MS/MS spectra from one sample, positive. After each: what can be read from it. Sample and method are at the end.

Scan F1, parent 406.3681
HIGH (>50%)	371.331 [C26H43O+ (H2O + NH3 lost)]
MID (10-50%)	81.070 [C6H9+] 95.086 [C7H11+] 107.085 [C8H11+] 109.101 [C8H13+] 135.117 [C10H15+] 69.070 [C5H9+] 121.101 353.320 [C26H41+ (2 H2O + NH3 lost)] 179.143 [C12H19O+]
ID: Likely formula C26H44O2 ([M+NH4]+, ion C26H48NO2+). Estimated probability 0.93. It comes off at 354 s.

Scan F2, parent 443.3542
HIGH (>50%)	443.353 [precursor]
MID (10-50%)	81.070 [C6H9+] 425.342 [C29H45O2+ (H2O lost)] 95.086 [C7H11+] 407.331 [C29H43O+ (2 H2O lost)] 69.070 [C5H9+] 109.101 [C8H13+] 299.258 83.086 [C6H11+] 97.101 [C7H13+]
ID: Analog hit: cholestan-6-oxo-3,5-diol (LMST01010126) | CC(C)CCCC(C)C1CCC2C3CC(=O)C4(O)CC(O)CCC4(C)C3CCC12C | [M+H-H2O]+ | delta +42.0106 | +C2H2O. (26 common, 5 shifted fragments) That gives C29H47O3+. The formula is firmer than the structure. It comes off at 337 s.

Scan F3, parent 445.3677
HIGH (>50%)	165.091 [C10H13O2+]
MID (10-50%)	69.070 [C5H9+] 83.086 [C6H11+] 81.070 [C6H9+] 95.086 [C7H11+] 205.122 [C13H17O2+]
LOW (<10%)	97.101 [C7H13+] 163.112 [C11H15O+] 427.356 [C29H47O2+ (H2O lost)] 149.096 [C10H13O+]
ID: The ion is C29H49O3+. Class: Prenol lipids. Estimated probability 1.00. It comes off at 360 s.

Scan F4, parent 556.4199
HIGH (>50%)	87.044 [C4H7O2+] 313.273 [C19H37O3+] 74.097 227.128 [C12H19O4+]
MID (10-50%)	163.112 [C11H15O+] 521.383 [C31H53O6+ (H2O + NH3 lost)] 95.086 [C7H11+] 81.070 [C6H9+] 283.154 [C15H23O5+] 135.117 [C10H15+]
ID: The ion is C31H58NO7+. Class: Glycerolipids. Estimated probability 0.99. It comes off at 354 s.

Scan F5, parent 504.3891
HIGH (>50%)	213.112 [C11H17O4+] 313.273 [C19H37O3+] 469.353 [C27H49O6+ (H2O + NH3 lost)] 83.086 [C6H11+] 231.123 [C11H19O5+] 175.097 [C8H15O4+]
MID (10-50%)	111.081 [C7H11O+] 157.086 [C8H13O3+] 57.070 [C4H9+] 95.086 [C7H11+]
ID: Likely formula C27H50O7 ([M+NH4]+, ion C27H54NO7+). Class: Glycerolipids. Estimated probability 1.00. It comes off at 345 s.

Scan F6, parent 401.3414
HIGH (>50%)	383.331 [C27H43O+ (H2O lost)] 401.343 [precursor] 133.101
MID (10-50%)	95.086 [C7H11+] 109.101 [C8H13+] 135.117 [C10H15+] 81.070 [C6H9+] 159.117 [C12H15+] 145.101 [C11H13+] 365.320 [C27H41+ (2 H2O lost)]
ID: Precursor ion composition C27H45O2+; no structure assigned. It comes off at 354 s.

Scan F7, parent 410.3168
HIGH (>50%)	151.076 [C9H11O2+] 81.070 [C6H9+]
MID (10-50%)	191.107 [C12H15O2+] 109.101 [C8H13+] 95.086 [C7H11+] 189.091 [C12H13O2+] 410.316 [precursor] 150.068 [C9H10O2+•] 121.101 69.070 [C5H9+]
ID: Precursor ion composition C28H42O2+; no structure assigned. It comes off at 365 s.

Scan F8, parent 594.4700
HIGH (>50%)	183.102 [C10H15O3+] 195.102 [C11H15O3+]
MID (10-50%)	167.107 [C10H15O2+] 165.091 [C10H13O2+] 277.179 [C17H25O3+] 153.091 [C9H13O2+] 295.190 [C17H27O4+] 151.112 [C10H15O+] 149.096 [C10H13O+] 213.112 [C11H17O4+]
ID: Likely formula C35H60O6 ([M+NH4]+, ion C35H64NO6+). Estimated probability 0.94. It comes off at 370 s.

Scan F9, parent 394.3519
HIGH (>50%)	89.060 195.123 [C8H19O5+]
MID (10-50%)	133.086 71.086 [C5H11+] 57.070 [C4H9+] 99.081 [C6H11O+] 95.086 [C7H11+] 81.070 [C6H9+] 85.101 [C6H13+] 349.273
ID: Likely formula C21H44O5 ([M+NH4]+, ion C21H48NO5+). Class: Organooxygen compounds. Estimated probability 0.91. It comes off at 336 s.
Possible structures for C21H44O5 [M+NH4]+ (probability): 2-[2-[2-(2-tridecoxyethoxy)ethoxy]ethoxy]ethanol, CCCCCCCCCCCCCOCCOCCOCCOCCO: 0.30 | 2-[2-[2-[2-(11-methyldodecoxy)ethoxy]ethoxy]ethoxy]ethanol, CC(C)CCCCCCCCCCOCCOCCOCCOCCO: 0.05 | none of these: 0.65

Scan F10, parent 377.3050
HIGH (>50%)	377.306 [precursor] 179.143 [C12H19O+]
MID (10-50%)	123.080 331.263 [C22H35O2+ (C2H6O lost)]
LOW (<10%)	81.070 [C6H9+] 95.086 [C7H11+] 71.086 [C5H11+] 321.242 [C20H33O3+ (C4H8 lost)] 109.065 [C7H9O+] 69.070 [C5H9+]
ID: Likely formula C24H40O3 ([M+H]+, ion C24H41O3+). Class: Fatty Acyls. Estimated probability 0.86. It comes off at 344 s.
Possible structures for C24H40O3 [M+H]+ (probability): CCCCCc1oc(C=CCCCCCCCCC(=O)OCC)c(C)c1C (in silico): 0.16 | none of these: 0.84

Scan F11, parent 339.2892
HIGH (>50%)	339.290 [precursor] 95.086 [C7H11+] 69.070 [C5H9+] 81.070 [C6H9+] 83.086 [C6H11+]
MID (10-50%)	70.066 97.101 [C7H13+] 121.101 57.070 [C4H9+] 109.101 [C8H13+]
ID: The ion is best explained as C21H39O3+. It comes off at 339 s.

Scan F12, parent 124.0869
HIGH (>50%)	124.087 [precursor]
MID (10-50%)	83.061 [C4H7N2+ (C2H3N lost)] 82.053 81.045 [C4H5N2+ (C2H5N lost)]
LOW (<10%)	81.070 56.050 [C3H6N+ (C3H4N2 lost)] 96.068 54.034 [C3H4N+ (C3H6N2 lost)] 107.060 [C6H7N2+ (NH3 lost)] 95.060 [C5H7N2+ (CH3N lost)]
ID: The ion is C6H10N3+. Estimated probability 1.00. It comes off at 346 s.

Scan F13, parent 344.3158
HIGH (>50%)	299.258 [C18H35O3+ (C2H7N lost)] 141.127 [C9H17O+] 97.101 [C7H13+]
MID (10-50%)	83.086 [C6H11+] 81.070 [C6H9+] 263.237 [C18H31O+ (C2H11NO2 lost)] 245.226 [C18H29+ (C2H13NO3 lost)] 71.086 [C5H11+] 57.070 [C4H9+] 69.070 [C5H9+]
ID: The ion is C20H42NO3+. Estimated probability 1.00. It comes off at 347 s.

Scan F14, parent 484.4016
HIGH (>50%)	99.044 [C5H7O2+] 193.122 [C12H17O2+]
MID (10-50%)	175.112 [C12H15O+] 81.070 [C6H9+] 109.065 [C7H9O+] 133.101 95.086 [C7H11+] 209.117 [C12H17O3+] 109.101 [C8H13+] 101.060 [C5H9O2+]
ID: Likely formula C28H50O5 ([M+NH4]+, ion C28H54NO5+). Estimated probability 0.93. It comes off at 355 s.

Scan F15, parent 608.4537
HIGH (>50%)	183.102 [C10H15O3+] 279.232 [C18H31O2+] 195.102 [C11H15O3+]
MID (10-50%)	295.190 [C17H27O4+] 167.107 [C10H15O2+] 277.179 [C17H25O3+] 59.050 [C3H7O+] 153.091 [C9H13O2+] 99.044 [C5H7O2+] 183.138 [C11H19O2+]
ID: Likely formula C35H58O7 ([M+NH4]+, ion C35H62NO7+). Estimated probability 0.92. It comes off at 344 s.

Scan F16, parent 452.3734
HIGH (>50%)	111.044 [C6H7O2+] 161.096 [C11H13O+]
MID (10-50%)	179.107 [C11H15O2+] 133.101 107.086 [C8H11+] 81.070 [C6H9+] 97.028 [C5H5O2+]
LOW (<10%)	93.070 [C7H9+] 105.070 [C8H9+] 143.086 [C11H11+]
ID: Best ion formula, uncertain: C27H50NO4+. Estimated probability 0.59. It comes off at 364 s.

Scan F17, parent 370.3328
HIGH (>50%)	335.294 [C22H39O2+ (H2O + NH3 lost)]
MID (10-50%)	95.086 [C7H11+] 353.305 [C22H41O3+ (NH3 lost)] 81.070 [C6H9+] 86.097 109.101 [C8H13+] 317.284 [C22H37O+ (2 H2O + NH3 lost)] 121.101 71.086 [C5H11+] 135.117 [C10H15+]
ID: The ion is C22H44NO3+. Estimated probability 1.00. It comes off at 343 s.

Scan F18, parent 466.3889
HIGH (>50%)	99.044 [C5H7O2+] 133.101 193.122 [C12H17O2+]
MID (10-50%)	175.112 [C12H15O+] 105.070 [C8H9+] 147.117 [C11H15+] 157.101 [C12H13+] 119.086 [C9H11+] 55.055 [C4H7+] 101.060 [C5H9O2+]
ID: The ion is C28H52NO4+. Estimated probability 0.96. It comes off at 369 s.

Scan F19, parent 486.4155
HIGH (>50%)	109.065 [C7H9O+]
MID (10-50%)	95.049 [C6H7O+] 167.107 [C10H15O2+] 125.096 149.096 [C10H13O+] 81.070 [C6H9+] 451.379 [C28H51O4+ (H2O + NH3 lost)] 107.086 [C8H11+]
LOW (<10%)	109.101 [C8H13+] 111.081 [C7H11O+]
ID: Best ion formula, uncertain: C28H56NO5+. Estimated probability 0.59. It comes off at 369 s.

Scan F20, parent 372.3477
HIGH (>50%)	71.086 [C5H11+] 274.216 336.298 81.070 [C6H9+] 95.086 [C7H11+] 83.086 [C6H11+] 57.070 [C4H9+] 97.101 [C7H13+] 69.070 [C5H9+] 109.101 [C8H13+]
ID: The ion is C22H46NO3+. Estimated probability 0.99. It comes off at 348 s.

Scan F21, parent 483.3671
HIGH (>50%)	97.101 [C7H13+] 125.096 483.368 [precursor] 189.112 [C9H17O4+]
MID (10-50%)	95.086 [C7H11+] 57.070 [C4H9+] 83.086 [C6H11+] 71.086 [C5H11+] 81.070 [C6H9+] 85.101 [C6H13+]
ID: The ion is C28H51O6+. Possibly formed in the source. Estimated probability 0.92. It comes off at 346 s.

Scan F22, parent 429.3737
HIGH (>50%)	411.363 [C29H47O+ (H2O lost)] 95.086 [C7H11+] 133.101 109.101 [C8H13+]
MID (10-50%)	393.352 [C29H45+ (2 H2O lost)] 111.081 [C7H11O+] 81.070 [C6H9+] 289.252 [C20H33O+] 429.373 [precursor] 123.117 [C9H15+]
ID: Likely formula C29H48O2 ([M+H]+, ion C29H49O2+). Class: Steroids and steroid derivatives. Estimated probability 0.90. It comes off at 367 s.

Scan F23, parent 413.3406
HIGH (>50%)	395.331 [C28H43O+ (H2O lost)] 109.101 [C8H13+] 95.086 [C7H11+] 81.070 [C6H9+] 151.075 [C9H11O2+] 119.086 [C9H11+] 69.070 [C5H9+]
MID (10-50%)	111.080 [C7H11O+] 123.117 [C9H15+] 147.117 [C11H15+]
ID: The ion is C28H45O2+. Estimated probability 1.00. It comes off at 349 s.
Possible structures for C28H44O2 [M+H]+ (probability): 1alpha-hydroxyvitamin D2, C=C1C(=CC=C2CCCC3(C)C2CCC3C(C)C=CC(C)C(C)C)CC(O)CC1O: 0.11 | 3beta-hydroxyergosta-8,24(28)-dien-7-one, C=C(CCC(C)C1CCC2C3=C(CCC21C)C1(C)CCC(O)CC1CC3=O)C(C)C: 0.05 | none of these: 0.84

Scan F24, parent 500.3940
HIGH (>50%)	209.117 [C12H17O3+] 465.358 [C28H49O5+ (H2O + NH3 lost)]
MID (10-50%)	81.070 [C6H9+] 191.107 [C12H15O2+] 167.107 [C10H15O2+] 149.096 [C10H13O+] 163.112 [C11H15O+] 101.060 [C5H9O2+] 109.101 [C8H13+]
LOW (<10%)	121.101
ID: Likely formula C28H50O6 ([M+NH4]+, ion C28H54NO6+). Estimated probability 0.99. It comes off at 355 s.

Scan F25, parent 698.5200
HIGH (>50%)	95.086 [C7H11+] 227.128 [C12H19O4+] 81.070 [C6H9+] 93.070 [C7H9+] 107.086 [C8H11+] 99.044 [C5H7O2+] 125.096 151.112 [C10H15O+] 109.065 [C7H9O+] 163.112 [C11H15O+]
ID: Likely formula C39H68O9 ([M+NH4]+, ion C39H72NO9+). Estimated probability 0.93. It comes off at 365 s.

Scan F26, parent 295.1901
HIGH (>50%)	195.102 [C11H15O3+] 167.107 [C10H15O2+] 151.112 [C10H15O+] 125.096
MID (10-50%)	183.102 [C10H15O3+] 153.091 [C9H13O2+] 149.096 [C10H13O+] 95.086 [C7H11+] 277.178 133.101
ID: The ion is C17H27O4+. Estimated probability 0.99. It comes off at 342 s.

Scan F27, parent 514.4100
HIGH (>50%)	217.144 [C11H21O4+] 95.086 [C7H11+] 81.070 [C6H9+] 97.101 [C7H13+]
MID (10-50%)	83.086 [C6H11+] 109.101 [C8H13+] 245.226 [C18H29+] 125.096 263.237 [C18H31O+] 69.070 [C5H9+]
ID: The ion is C29H56NO6+. Estimated probability 0.99. It comes off at 351 s.

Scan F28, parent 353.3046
HIGH (>50%)	335.294 [C22H39O2+ (H2O lost)] 95.086 [C7H11+] 81.070 [C6H9+] 121.101
MID (10-50%)	109.101 [C8H13+] 57.070 [C4H9+] 135.117 [C10H15+] 107.086 [C8H11+] 67.055 [C5H7+] 71.086 [C5H11+]
ID: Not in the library, but it fragments like FA 18:2;O offset by +56.0626 = +C4H8. (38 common, 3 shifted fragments) Likely C22H40O3, observed as [M+H]+. Probably C4H8 more (longer chain); the site is not known. The scaffold is a hypothesis. It comes off at 340 s.

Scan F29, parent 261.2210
HIGH (>50%)	261.221 [precursor] 81.070 [C6H9+] 119.086 [C9H11+] 95.086 [C7H11+] 243.211 [C18H27+ (H2O lost)] 109.101 [C8H13+] 69.070 [C5H9+]
MID (10-50%)	121.101 203.180 [C15H23+ (C3H6O lost)] 93.070 [C7H9+]
ID: The ion is C18H29O+. Estimated probability 1.00. It comes off at 336 s.

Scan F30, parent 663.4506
HIGH (>50%)	495.266 [C30H40O4P+] 439.204 [C26H32O4P+] 551.329 [C34H48O4P+]
MID (10-50%)	383.141 [C22H24O4P+] 57.070 [C4H9+] 607.392 [C38H56O4P+ (C4H8 lost)] 327.078 [C18H16O4P+]
LOW (<10%)	663.454 [precursor] 496.269 81.070 [C6H9+]
ID: Precursor ion composition C42H64O4P+; no structure assigned. It comes off at 357 s.

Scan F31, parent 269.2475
HIGH (>50%)	69.070 [C5H9+] 83.086 [C6H11+] 97.101 [C7H13+] 81.070 [C6H9+] 219.211 [C16H27+ (CH6O2 lost)] 95.086 [C7H11+] 57.070 [C4H9+] 121.101 135.117 [C10H15+]
MID (10-50%)	149.133
ID: The ion is C17H33O2+. Class: Fatty Acyls. Estimated probability 1.00. It comes off at 337 s.
Possible structures for C17H34O3 [M+H-H2O]+ (probability): methyl 7-hydroxyhexadecanoate, CCCCCCCCCC(O)CCCCCC(=O)OC: 0.07 | methyl 10-hydroxyhexadecanoate, CCCCCCC(O)CCCCCCCCC(=O)OC: 0.07 | methyl 8-hydroxyhexadecanoate, CCCCCCCCC(O)CCCCCCC(=O)OC: 0.06 | methyl 6-hydroxyhexadecanoate, CCCCCCCCCCC(O)CCCCC(=O)OC: 0.05 | methyl 9-hydroxyhexadecanoate, CCCCCCCC(O)CCCCCCCC(=O)OC: 0.03 | none of these: 0.72

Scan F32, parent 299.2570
HIGH (>50%)	71.086 [C5H11+] 81.070 [C6H9+] 57.070 [C4H9+] 141.127 [C9H17O+] 97.101 [C7H13+] 83.086 [C6H11+] 95.086 [C7H11+] 69.070 [C5H9+] 123.117 [C9H15+]
MID (10-50%)	109.101 [C8H13+]
ID: The ion is C18H35O3+. Class: Fatty Acyls. Estimated probability 1.00. It comes off at 347 s.

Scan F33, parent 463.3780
HIGH (>50%)	139.075 [C8H11O2+] 127.075 [C7H11O2+] 445.368 [C29H49O3+ (H2O lost)]
MID (10-50%)	463.379 [precursor] 57.070 [C4H9+] 71.086 [C5H11+] 85.101 [C6H13+] 347.331 [C24H43O+] 417.373 [C28H49O2+ (CH2O2 lost)] 95.086 [C7H11+]
ID: The ion is C29H51O4+. Estimated probability 0.98. It comes off at 365 s.

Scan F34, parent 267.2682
HIGH (>50%)	81.070 [C6H9+] 71.086 [C5H11+] 57.070 [C4H9+] 95.086 [C7H11+] 109.101 [C8H13+] 123.117 [C9H15+] 69.070 [C5H9+] 141.128 [C9H17O+]
MID (10-50%)	83.086 [C6H11+] 67.055 [C5H7+]
ID: The ion is C18H35O+. Class: Fatty Acyls. Estimated probability 1.00. It comes off at 335 s.

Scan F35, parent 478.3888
HIGH (>50%)	111.044 [C6H7O2+] 179.107 [C11H15O2+] 161.096 [C11H13O+]
MID (10-50%)	133.101 107.086 [C8H11+] 93.070 [C7H9+] 81.070 [C6H9+] 95.085 [C7H11+] 105.070 [C8H9+]
LOW (<10%)	135.117 [C10H15+]
ID: The ion is C29H52NO4+. Estimated probability 0.99. It comes off at 367 s.

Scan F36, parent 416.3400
HIGH (>50%)	125.060 [C7H9O2+] 143.070 [C7H11O3+] 97.065 [C6H9O+]
MID (10-50%)	69.070 [C5H9+] 95.086 [C7H11+] 71.086 [C5H11+] 57.070 [C4H9+] 81.070 [C6H9+] 109.101 [C8H13+] 239.237 [C16H31O+]
ID: Likely formula C23H42O5 ([M+NH4]+, ion C23H46NO5+). Estimated probability 0.98. It comes off at 347 s.

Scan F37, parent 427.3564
HIGH (>50%)	165.091 [C10H13O2+]
MID (10-50%)	427.357 [precursor] 69.070 [C5H9+] 95.086 [C7H11+] 81.070 [C6H9+] 109.101 [C8H13+] 83.086 [C6H11+] 409.346 [C29H45O+ (H2O lost)] 107.086 [C8H11+] 135.117 [C10H15+]
ID: Best ion formula, uncertain: C29H47O2+. Estimated probability 0.72. It comes off at 356 s.

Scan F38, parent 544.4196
HIGH (>50%)	123.080 341.305 [C21H41O3+] 243.123 [C12H19O5+] 509.384 [C30H53O6+ (H2O + NH3 lost)]
MID (10-50%)	95.086 [C7H11+] 81.070 [C6H9+] 247.057 187.097 [C9H15O4+] 141.091 [C8H13O2+] 99.044 [C5H7O2+]
ID: Likely formula C30H54O7 ([M+NH4]+, ion C30H58NO7+). Estimated probability 0.98. It comes off at 356 s.

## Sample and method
Source: Homo sapiens
Acquired on: Q Exactive
Sample: clinical group: healthy; material: feces; method: C18 positive ESI, Q Exactive; extract: ethanol-water (9:1)
Title: Amerindians UrbanizationGradient
